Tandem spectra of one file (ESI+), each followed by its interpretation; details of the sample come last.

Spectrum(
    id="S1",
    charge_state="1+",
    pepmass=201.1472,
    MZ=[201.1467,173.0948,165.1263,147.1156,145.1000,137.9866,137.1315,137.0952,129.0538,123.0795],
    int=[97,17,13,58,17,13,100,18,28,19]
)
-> C11H21O3+; most likely C11H20O3 as [M+H]+. No structure assigned. It comes off at 6.4 min.
Peak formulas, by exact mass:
  m/z 123.0795 C8H11O+ (C3H10O2 lost)
  m/z 129.0538 C6H9O3+ (C5H12 lost)
  m/z 137.0952 C9H13O+ (C2H8O2 lost)
  m/z 137.1315 C10H17+ (CH2O2 + H2O lost)
  m/z 147.1156 C11H15+ (3 H2O lost)
  m/z 165.1263 C11H17O+ (2 H2O lost)
  m/z 201.1467 C11H21O3+ precursor

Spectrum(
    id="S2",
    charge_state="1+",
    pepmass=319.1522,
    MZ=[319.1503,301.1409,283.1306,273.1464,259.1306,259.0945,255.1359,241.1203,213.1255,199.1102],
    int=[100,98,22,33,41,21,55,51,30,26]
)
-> Ion formula C18H23O5+; adduct and structure open. It comes off at 6.1 min.
Peak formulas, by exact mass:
  m/z 199.1102 C14H15O+
  m/z 213.1255 C15H17O+
  m/z 241.1203 C16H17O2+ (C2H6O3 lost)
  m/z 255.1359 C17H19O2+ (CH2O2 + H2O lost)
  m/z 259.0945 C15H15O4+ (C3H8O lost)
  m/z 259.1306 C16H19O3+ (C2H4O2 lost)
  m/z 273.1464 C17H21O3+ (CH2O2 lost)
  m/z 283.1306 C18H19O3+ (2 H2O lost)
  m/z 301.1409 C18H21O4+ (H2O lost)
  m/z 319.1503 C18H23O5+ precursor

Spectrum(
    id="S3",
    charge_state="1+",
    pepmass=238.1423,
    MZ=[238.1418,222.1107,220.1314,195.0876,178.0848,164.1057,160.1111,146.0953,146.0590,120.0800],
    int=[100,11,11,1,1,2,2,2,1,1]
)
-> C13H20NO3+; most likely C13H19NO3 as [M+H]+. No structure assigned. It comes off at 6.1 min.
Peak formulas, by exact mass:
  m/z 120.0800 C8H10N+
  m/z 146.0953 C10H12N+ (C3H8O3 lost)
  m/z 160.1111 C11H14N+ (C2H6O3 lost)
  m/z 164.1057 C10H14NO+ (C3H6O2 lost)
  m/z 178.0848 C10H12NO2+ (C3H8O lost)
  m/z 220.1314 C13H18NO2+ (H2O lost)
  m/z 222.1107 C12H16NO3+ (CH4 lost)
  m/z 238.1418 C13H20NO3+ precursor

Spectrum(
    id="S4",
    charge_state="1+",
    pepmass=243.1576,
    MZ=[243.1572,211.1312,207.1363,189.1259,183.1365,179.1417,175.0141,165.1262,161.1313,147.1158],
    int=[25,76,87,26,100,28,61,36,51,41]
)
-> C13H23O4+; most likely C13H22O4 as [M+H]+. No structure assigned. It comes off at 6.4 min.
Peak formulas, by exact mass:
  m/z 147.1158 C11H15+ (C2H8O4 lost)
  m/z 161.1313 C12H17+ (CH6O4 lost)
  m/z 165.1262 C11H17O+ (C2H6O3 lost)
  m/z 179.1417 C12H19O+ (CH2O2 + H2O lost)
  m/z 183.1365 C11H19O2+ (C2H4O2 lost)
  m/z 189.1259 C13H17O+ (3 H2O lost)
  m/z 207.1363 C13H19O2+ (2 H2O lost)
  m/z 211.1312 C12H19O3+ (CH4O lost)
  m/z 243.1572 C13H23O4+ precursor

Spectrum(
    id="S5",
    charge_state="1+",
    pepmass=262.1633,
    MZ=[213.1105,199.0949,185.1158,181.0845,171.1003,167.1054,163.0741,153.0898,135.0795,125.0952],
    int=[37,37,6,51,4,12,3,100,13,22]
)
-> Ion formula C12H24NO5+; adduct and structure open. It comes off at 6.2 min.
Peak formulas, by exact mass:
  m/z 125.0952 C8H13O+
  m/z 135.0795 C9H11O+
  m/z 153.0898 C9H13O2+
  m/z 167.1054 C10H15O2+ (C2H9NO3 lost)
  m/z 181.0845 C10H13O3+ (C2H11NO2 lost)
  m/z 185.1158 C10H17O3+ (C2H7NO2 lost)
  m/z 199.0949 C10H15O4+ (C2H9NO lost)
  m/z 213.1105 C11H17O4+ (CH7NO lost)

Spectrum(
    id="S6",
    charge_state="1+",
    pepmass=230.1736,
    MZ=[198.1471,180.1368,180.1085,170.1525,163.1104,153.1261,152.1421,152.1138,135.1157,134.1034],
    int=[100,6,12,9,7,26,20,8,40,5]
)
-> C12H24NO3+; most likely C12H23NO3 as [M+H]+. No structure assigned. Likely class: Fatty Acyls. It comes off at 6.4 min.
Peak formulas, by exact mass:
  m/z 135.1157 C10H15+ (C2H9NO3 lost)
  m/z 152.1421 C10H18N+ (C2H6O3 lost)
  m/z 153.1261 C10H17O+ (C2H7NO2 lost)
  m/z 163.1104 C11H15O+ (CH9NO2 lost)
  m/z 170.1525 C10H20NO+ (C2H4O2 lost)
  m/z 180.1368 C11H18NO+ (CH6O2 lost)
  m/z 198.1471 C11H20NO2+ (CH4O lost)

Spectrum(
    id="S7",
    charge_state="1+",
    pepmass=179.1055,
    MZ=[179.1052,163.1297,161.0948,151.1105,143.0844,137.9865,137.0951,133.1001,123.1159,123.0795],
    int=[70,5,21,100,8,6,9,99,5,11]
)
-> Ion formula C11H15O2+; adduct and structure open. It comes off at 6.4 min.
Peak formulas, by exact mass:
  m/z 123.0795 C8H11O+ (C3H4O lost)
  m/z 123.1159 C9H15+ (C2O2 lost)
  m/z 133.1001 C10H13+ (CH2O2 lost)
  m/z 137.0951 C9H13O+ (C2H2O lost)
  m/z 143.0844 C11H11+ (2 H2O lost)
  m/z 151.1105 C10H15O+ (CO lost)
  m/z 161.0948 C11H13O+ (H2O lost)
  m/z 179.1052 C11H15O2+ precursor

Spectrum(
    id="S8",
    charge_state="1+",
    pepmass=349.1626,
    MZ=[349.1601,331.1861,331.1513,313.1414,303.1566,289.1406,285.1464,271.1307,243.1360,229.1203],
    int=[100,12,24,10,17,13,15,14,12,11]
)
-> Ion formula C19H25O6+; adduct and structure open. It comes off at 6.0 min.
Peak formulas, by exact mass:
  m/z 229.1203 C15H17O2+
  m/z 243.1360 C16H19O2+
  m/z 271.1307 C17H19O3+ (C2H6O3 lost)
  m/z 285.1464 C18H21O3+ (CH2O2 + H2O lost)
  m/z 289.1406 C17H21O4+ (C2H4O2 lost)
  m/z 303.1566 C18H23O4+ (CH2O2 lost)
  m/z 313.1414 C19H21O4+ (2 H2O lost)
  m/z 331.1513 C19H23O5+ (H2O lost)
  m/z 349.1601 C19H25O6+ precursor

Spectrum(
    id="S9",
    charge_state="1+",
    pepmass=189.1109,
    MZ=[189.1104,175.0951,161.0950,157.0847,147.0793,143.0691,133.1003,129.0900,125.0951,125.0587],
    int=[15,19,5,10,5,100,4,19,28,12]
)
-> C9H17O4+; most likely C9H16O4 as [M+H]+. No structure assigned. It comes off at 6.1 min.
Peak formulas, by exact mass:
  m/z 125.0587 C7H9O2+ (C2H8O2 lost)
  m/z 125.0951 C8H13O+ (CH2O2 + H2O lost)
  m/z 129.0900 C7H13O2+ (C2H4O2 lost)
  m/z 143.0691 C7H11O3+ (C2H6O lost)
  m/z 157.0847 C8H13O3+ (CH4O lost)
  m/z 175.0951 C8H15O4+ (CH2 lost)
  m/z 189.1104 C9H17O4+ precursor

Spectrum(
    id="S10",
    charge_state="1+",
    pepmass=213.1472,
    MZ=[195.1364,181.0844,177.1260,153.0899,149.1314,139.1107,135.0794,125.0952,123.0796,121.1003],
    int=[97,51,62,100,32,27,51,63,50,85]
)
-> Ion formula C12H21O3+; adduct and structure open. It comes off at 6.4 min.
Peak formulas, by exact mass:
  m/z 121.1003 C9H13+ (C3H8O3 lost)
  m/z 123.0796 C8H11O+ (C4H10O2 lost)
  m/z 125.0952 C8H13O+ (C4H8O2 lost)
  m/z 135.0794 C9H11O+ (C3H10O2 lost)
  m/z 139.1107 C9H15O+ (C3H6O2 lost)
  m/z 149.1314 C11H17+ (CH2O2 + H2O lost)
  m/z 153.0899 C9H13O2+ (C3H8O lost)
  m/z 177.1260 C12H17O+ (2 H2O lost)
  m/z 195.1364 C12H19O2+ (H2O lost)

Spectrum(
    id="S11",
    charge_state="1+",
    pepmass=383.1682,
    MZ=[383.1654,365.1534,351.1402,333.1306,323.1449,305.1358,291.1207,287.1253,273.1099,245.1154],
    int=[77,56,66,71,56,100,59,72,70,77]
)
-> C19H27O8+; most likely C19H26O8 as [M+H]+. No structure assigned. It comes off at 6.4 min.
Peak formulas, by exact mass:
  m/z 245.1154 C15H17O3+
  m/z 273.1099 C16H17O4+
  m/z 287.1253 C17H19O4+ (C2H8O4 lost)
  m/z 291.1207 C16H19O5+ (C3H8O3 lost)
  m/z 305.1358 C17H21O5+ (C2H6O3 lost)
  m/z 333.1306 C18H21O6+ (CH6O2 lost)
  m/z 351.1402 C18H23O7+ (CH4O lost)
  m/z 383.1654 C19H27O8+ precursor

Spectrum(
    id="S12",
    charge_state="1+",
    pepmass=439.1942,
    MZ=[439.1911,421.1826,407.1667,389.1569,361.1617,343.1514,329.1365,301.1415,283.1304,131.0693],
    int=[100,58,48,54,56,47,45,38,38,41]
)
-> C22H31O9+; most likely C22H30O9 as [M+H]+. No structure assigned. It comes off at 6.4 min.
Peak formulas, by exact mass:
  m/z 131.0693 C6H11O3+
  m/z 301.1415 C18H21O4+
  m/z 329.1365 C19H21O5+
  m/z 343.1514 C20H23O5+ (C2H8O4 lost)
  m/z 361.1617 C20H25O6+ (C2H6O3 lost)
  m/z 389.1569 C21H25O7+ (CH6O2 lost)
  m/z 407.1667 C21H27O8+ (CH4O lost)
  m/z 421.1826 C22H29O8+ (H2O lost)
  m/z 439.1911 C22H31O9+ precursor

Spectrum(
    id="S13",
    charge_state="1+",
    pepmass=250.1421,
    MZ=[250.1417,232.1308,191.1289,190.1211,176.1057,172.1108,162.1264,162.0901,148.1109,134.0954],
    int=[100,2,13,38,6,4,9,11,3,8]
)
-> Ion formula C14H20NO3+; adduct and structure open. It comes off at 6.1 min.
Peak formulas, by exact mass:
  m/z 134.0954 C9H12N+
  m/z 148.1109 C10H14N+
  m/z 162.0901 C10H12NO+ (C4H8O2 lost)
  m/z 162.1264 C11H16N+ (C3H4O3 lost)
  m/z 172.1108 C12H14N+ (C2H6O3 lost)
  m/z 176.1057 C11H14NO+ (C3H6O2 lost)
  m/z 190.1211 C12H16NO+ (C2H4O2 lost)
  m/z 191.1289 C12H17NO+•
  m/z 232.1308 C14H18NO2+ (H2O lost)
  m/z 250.1417 C14H20NO3+ precursor

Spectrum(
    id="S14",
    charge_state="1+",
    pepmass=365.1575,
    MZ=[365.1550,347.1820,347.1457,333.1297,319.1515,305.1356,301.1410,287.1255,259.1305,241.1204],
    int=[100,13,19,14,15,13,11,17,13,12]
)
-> Ion formula C19H25O7+; adduct and structure open. It comes off at 6.0 min.
Peak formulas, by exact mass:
  m/z 241.1204 C16H17O2+
  m/z 259.1305 C16H19O3+
  m/z 287.1255 C17H19O4+ (C2H6O3 lost)
  m/z 301.1410 C18H21O4+ (CH2O2 + H2O lost)
  m/z 305.1356 C17H21O5+ (C2H4O2 lost)
  m/z 319.1515 C18H23O5+ (CH2O2 lost)
  m/z 333.1297 C18H21O6+ (CH4O lost)
  m/z 347.1457 C19H23O6+ (H2O lost)
  m/z 365.1550 C19H25O7+ precursor

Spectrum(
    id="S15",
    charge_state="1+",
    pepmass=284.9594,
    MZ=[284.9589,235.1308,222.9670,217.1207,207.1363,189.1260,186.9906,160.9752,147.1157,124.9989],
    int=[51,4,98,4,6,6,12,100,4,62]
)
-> C6H12Cl3O4P, seen as [M+H]+; assigned to Tris(2-chloroethyl) phosphate, O=P(OCCCl)(OCCCl)OCCCl. It comes off at 6.5 min.
Chance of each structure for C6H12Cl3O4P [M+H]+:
  Tris(2-chloroethyl) phosphate, O=P(OCCCl)(OCCCl)OCCCl: 0.93
  other: 0.07

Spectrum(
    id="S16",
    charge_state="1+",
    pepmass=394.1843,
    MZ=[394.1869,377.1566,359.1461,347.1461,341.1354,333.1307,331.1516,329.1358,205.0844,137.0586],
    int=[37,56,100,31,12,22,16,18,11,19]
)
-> C20H28NO7+; most likely C20H24O7 as [M+NH4]+. No structure assigned. It comes off at 6.2 min.
Peak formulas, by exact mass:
  m/z 137.0586 C8H9O2+
  m/z 205.0844 C12H13O3+
  m/z 329.1358 C19H21O5+ (CH7NO2 lost)
  m/z 331.1516 C19H23O5+ (CH5NO2 lost)
  m/z 333.1307 C18H21O6+ (C2H7NO lost)
  m/z 341.1354 C20H21O5+ (2 H2O + NH3 lost)
  m/z 347.1461 C19H23O6+ (CH5NO lost)
  m/z 359.1461 C20H23O6+ (H2O + NH3 lost)
  m/z 377.1566 C20H25O7+ (NH3 lost)
  m/z 394.1869 C20H28NO7+ precursor

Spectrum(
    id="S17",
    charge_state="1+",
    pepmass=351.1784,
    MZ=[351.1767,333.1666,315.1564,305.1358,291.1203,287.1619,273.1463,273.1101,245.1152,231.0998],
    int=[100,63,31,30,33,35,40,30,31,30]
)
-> C19H27O6+; most likely C19H26O6 as [M+H]+. No structure assigned. It comes off at 6.1 min.
Peak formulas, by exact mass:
  m/z 231.0998 C14H15O3+
  m/z 245.1152 C15H17O3+
  m/z 273.1101 C16H17O4+ (C3H10O2 lost)
  m/z 273.1463 C17H21O3+ (C2H6O3 lost)
  m/z 287.1619 C18H23O3+ (CH2O2 + H2O lost)
  m/z 291.1203 C16H19O5+ (C3H8O lost)
  m/z 305.1358 C17H21O5+ (C2H6O lost)
  m/z 315.1564 C19H23O4+ (2 H2O lost)
  m/z 333.1666 C19H25O5+ (H2O lost)
  m/z 351.1767 C19H27O6+ precursor

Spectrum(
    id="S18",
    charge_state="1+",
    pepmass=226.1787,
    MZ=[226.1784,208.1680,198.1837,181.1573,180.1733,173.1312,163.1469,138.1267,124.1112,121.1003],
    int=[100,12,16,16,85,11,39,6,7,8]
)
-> Ion formula C13H24NO2+; adduct and structure open. It comes off at 6.3 min.
Peak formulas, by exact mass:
  m/z 121.1003 C9H13+
  m/z 124.1112 C8H14N+
  m/z 138.1267 C9H16N+ (C4H8O2 lost)
  m/z 163.1469 C12H19+ (CH5NO2 lost)
  m/z 173.1312 C13H17+ (2 H2O + NH3 lost)
  m/z 180.1733 C12H22N+ (CH2O2 lost)
  m/z 181.1573 C12H21O+ (CH3NO lost)
  m/z 198.1837 C12H24NO+ (CO lost)
  m/z 208.1680 C13H22NO+ (H2O lost)
  m/z 226.1784 C13H24NO2+ precursor

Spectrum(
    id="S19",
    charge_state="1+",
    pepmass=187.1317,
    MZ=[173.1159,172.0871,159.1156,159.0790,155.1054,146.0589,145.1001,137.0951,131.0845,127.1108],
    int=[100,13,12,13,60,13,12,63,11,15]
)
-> C10H19O3+; most likely C10H18O3 as [M+H]+. No structure assigned. It comes off at 6.4 min.
Peak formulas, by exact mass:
  m/z 127.1108 C8H15O+ (C2H4O2 lost)
  m/z 137.0951 C9H13O+ (CH6O2 lost)
  m/z 155.1054 C9H15O2+ (CH4O lost)
  m/z 173.1159 C9H17O3+ (CH2 lost)

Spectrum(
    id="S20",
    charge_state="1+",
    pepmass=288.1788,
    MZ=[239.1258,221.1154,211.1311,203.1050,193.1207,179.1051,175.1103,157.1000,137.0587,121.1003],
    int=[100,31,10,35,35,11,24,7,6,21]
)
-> Ion formula C14H26NO5+; adduct and structure open. It comes off at 6.0 min.
Peak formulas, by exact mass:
  m/z 121.1003 C9H13+
  m/z 137.0587 C8H9O2+
  m/z 157.1000 C12H13+
  m/z 175.1103 C12H15O+
  m/z 179.1051 C11H15O2+
  m/z 193.1207 C12H17O2+ (C2H9NO3 lost)
  m/z 203.1050 C13H15O2+ (CH11NO3 lost)
  m/z 211.1311 C12H19O3+ (C2H7NO2 lost)
  m/z 221.1154 C13H17O3+ (CH9NO2 lost)
  m/z 239.1258 C13H19O4+ (CH7NO lost)

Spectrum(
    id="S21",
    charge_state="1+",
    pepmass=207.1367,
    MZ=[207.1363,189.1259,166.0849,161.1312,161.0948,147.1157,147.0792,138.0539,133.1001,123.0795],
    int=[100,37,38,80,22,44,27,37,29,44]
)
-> Ion formula C13H19O2+; adduct and structure open. It comes off at 6.3 min.
Peak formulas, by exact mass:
  m/z 123.0795 C8H11O+ (C5H8O lost)
  m/z 133.1001 C10H13+ (C3H6O2 lost)
  m/z 147.0792 C10H11O+ (C3H8O lost)
  m/z 147.1157 C11H15+ (C2H4O2 lost)
  m/z 161.0948 C11H13O+ (C2H6O lost)
  m/z 161.1312 C12H17+ (CH2O2 lost)
  m/z 189.1259 C13H17O+ (H2O lost)
  m/z 207.1363 C13H19O2+ precursor

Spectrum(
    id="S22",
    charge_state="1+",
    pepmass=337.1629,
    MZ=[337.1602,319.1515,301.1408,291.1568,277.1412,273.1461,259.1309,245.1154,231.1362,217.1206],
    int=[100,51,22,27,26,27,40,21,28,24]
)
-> C18H25O6+; most likely C18H24O6 as [M+H]+. No structure assigned. It comes off at 6.1 min.
Peak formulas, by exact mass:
  m/z 217.1206 C14H17O2+
  m/z 231.1362 C15H19O2+
  m/z 245.1154 C15H17O3+ (C3H8O3 lost)
  m/z 259.1309 C16H19O3+ (C2H6O3 lost)
  m/z 273.1461 C17H21O3+ (CH2O2 + H2O lost)
  m/z 277.1412 C16H21O4+ (C2H4O2 lost)
  m/z 291.1568 C17H23O4+ (CH2O2 lost)
  m/z 301.1408 C18H21O4+ (2 H2O lost)
  m/z 319.1515 C18H23O5+ (H2O lost)
  m/z 337.1602 C18H25O6+ precursor

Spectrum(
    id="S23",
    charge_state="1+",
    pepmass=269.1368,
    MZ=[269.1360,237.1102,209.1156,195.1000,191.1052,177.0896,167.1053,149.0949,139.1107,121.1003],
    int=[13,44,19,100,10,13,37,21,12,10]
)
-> C14H21O5+; most likely C14H20O5 as [M+H]+. No structure assigned. It comes off at 6.3 min.
Peak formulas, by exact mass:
  m/z 121.1003 C9H13+
  m/z 139.1107 C9H15O+
  m/z 149.0949 C10H13O+
  m/z 167.1053 C10H15O2+
  m/z 177.0896 C11H13O2+ (C3H8O3 lost)
  m/z 191.1052 C12H15O2+ (C2H6O3 lost)
  m/z 195.1000 C11H15O3+ (C3H6O2 lost)
  m/z 209.1156 C12H17O3+ (C2H4O2 lost)
  m/z 237.1102 C13H17O4+ (CH4O lost)
  m/z 269.1360 C14H21O5+ precursor

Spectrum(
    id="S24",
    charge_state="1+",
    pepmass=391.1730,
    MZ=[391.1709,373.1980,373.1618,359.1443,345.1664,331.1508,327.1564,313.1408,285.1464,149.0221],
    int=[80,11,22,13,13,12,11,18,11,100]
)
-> Ion formula C21H27O7+; adduct and structure open. It comes off at 6.0 min.
Peak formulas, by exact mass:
  m/z 149.0221 C8H5O3+
  m/z 285.1464 C18H21O3+
  m/z 313.1408 C19H21O4+ (C2H6O3 lost)
  m/z 327.1564 C20H23O4+ (CH2O2 + H2O lost)
  m/z 331.1508 C19H23O5+ (C2H4O2 lost)
  m/z 345.1664 C20H25O5+ (CH2O2 lost)
  m/z 373.1618 C21H25O6+ (H2O lost)
  m/z 391.1709 C21H27O7+ precursor

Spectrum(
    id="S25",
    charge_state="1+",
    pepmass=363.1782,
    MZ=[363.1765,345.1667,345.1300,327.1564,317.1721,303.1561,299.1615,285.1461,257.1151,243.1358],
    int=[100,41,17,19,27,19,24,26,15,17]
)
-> Ion formula C20H27O6+; adduct and structure open. It comes off at 6.0 min.
Peak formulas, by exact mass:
  m/z 243.1358 C16H19O2+
  m/z 257.1151 C16H17O3+
  m/z 285.1461 C18H21O3+ (C2H6O3 lost)
  m/z 299.1615 C19H23O3+ (CH2O2 + H2O lost)
  m/z 303.1561 C18H23O4+ (C2H4O2 lost)
  m/z 317.1721 C19H25O4+ (CH2O2 lost)
  m/z 327.1564 C20H23O4+ (2 H2O lost)
  m/z 345.1667 C20H25O5+ (H2O lost)
  m/z 363.1765 C20H27O6+ precursor

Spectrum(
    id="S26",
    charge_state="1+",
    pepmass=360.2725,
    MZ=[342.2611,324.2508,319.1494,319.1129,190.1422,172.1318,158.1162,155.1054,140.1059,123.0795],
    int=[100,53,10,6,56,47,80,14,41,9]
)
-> C19H38NO5+; most likely C19H37NO5 as [M+H]+. No structure assigned. It comes off at 6.5 min.
Peak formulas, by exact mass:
  m/z 123.0795 C8H11O+
  m/z 140.1059 C8H14NO+
  m/z 155.1054 C9H15O2+
  m/z 158.1162 C8H16NO2+
  m/z 172.1318 C9H18NO2+
  m/z 190.1422 C9H20NO3+
  m/z 324.2508 C19H34NO3+ (2 H2O lost)
  m/z 342.2611 C19H36NO4+ (H2O lost)

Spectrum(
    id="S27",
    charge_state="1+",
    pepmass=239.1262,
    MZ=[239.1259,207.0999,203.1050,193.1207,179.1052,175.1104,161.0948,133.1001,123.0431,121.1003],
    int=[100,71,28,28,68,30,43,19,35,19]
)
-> Ion formula C13H19O4+; adduct and structure open. It comes off at 6.0 min.
Peak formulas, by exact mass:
  m/z 121.1003 C9H13+
  m/z 123.0431 C7H7O2+
  m/z 133.1001 C10H13+
  m/z 161.0948 C11H13O+ (C2H6O3 lost)
  m/z 175.1104 C12H15O+ (CH2O2 + H2O lost)
  m/z 179.1052 C11H15O2+ (C2H4O2 lost)
  m/z 193.1207 C12H17O2+ (CH2O2 lost)
  m/z 203.1050 C13H15O2+ (2 H2O lost)
  m/z 207.0999 C12H15O3+ (CH4O lost)
  m/z 239.1259 C13H19O4+ precursor

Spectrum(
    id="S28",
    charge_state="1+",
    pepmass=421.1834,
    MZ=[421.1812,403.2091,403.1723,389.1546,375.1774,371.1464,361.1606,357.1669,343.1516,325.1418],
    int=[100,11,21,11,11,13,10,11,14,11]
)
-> C22H29O8+; most likely C22H28O8 as [M+H]+. No structure assigned. It comes off at 6.3 min.
Peak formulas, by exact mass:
  m/z 325.1418 C20H21O4+ (C2H8O4 lost)
  m/z 343.1516 C20H23O5+ (C2H6O3 lost)
  m/z 357.1669 C21H25O5+ (CH2O2 + H2O lost)
  m/z 371.1464 C21H23O6+ (CH6O2 lost)
  m/z 375.1774 C21H27O6+ (CH2O2 lost)
  m/z 403.1723 C22H27O7+ (H2O lost)
  m/z 421.1812 C22H29O8+ precursor

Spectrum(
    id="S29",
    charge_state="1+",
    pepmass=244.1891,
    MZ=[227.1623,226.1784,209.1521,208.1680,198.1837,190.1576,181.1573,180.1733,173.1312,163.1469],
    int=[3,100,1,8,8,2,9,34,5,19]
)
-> C13H26NO3+; most likely C13H25NO3 as [M+H]+. No structure assigned. It comes off at 6.3 min.
Chance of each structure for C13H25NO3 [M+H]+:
  13-amino-13-oxotridecanoic acid, NC(=O)CCCCCCCCCCCC(=O)O (in silico): 0.21
  other: 0.79
Peak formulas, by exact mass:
  m/z 163.1469 C12H19+ (CH7NO3 lost)
  m/z 173.1312 C13H17+ (H9NO3 lost)
  m/z 180.1733 C12H22N+ (CH2O2 + H2O lost)
  m/z 181.1573 C12H21O+ (CH5NO2 lost)
  m/z 198.1837 C12H24NO+ (CH2O2 lost)
  m/z 208.1680 C13H22NO+ (2 H2O lost)
  m/z 226.1784 C13H24NO2+ (H2O lost)

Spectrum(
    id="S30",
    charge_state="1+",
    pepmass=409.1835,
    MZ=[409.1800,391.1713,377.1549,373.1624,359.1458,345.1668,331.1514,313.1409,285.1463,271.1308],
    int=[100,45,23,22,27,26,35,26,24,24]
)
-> Not annotated. It comes off at 6.0 min.

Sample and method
Listed for the study as a whole: Synechococcus, environmental samples
Instrument: Orbitrap Fusion
Preparation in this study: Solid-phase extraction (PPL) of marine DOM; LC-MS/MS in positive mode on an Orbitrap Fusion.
Run details: material: marine DOM (PPL extract); method: positive mode MS2, Orbitrap Fusion
Data set: DOM Interlab-LCMS 2021 - lab20
Keywords: DOM, Inter-Lab study
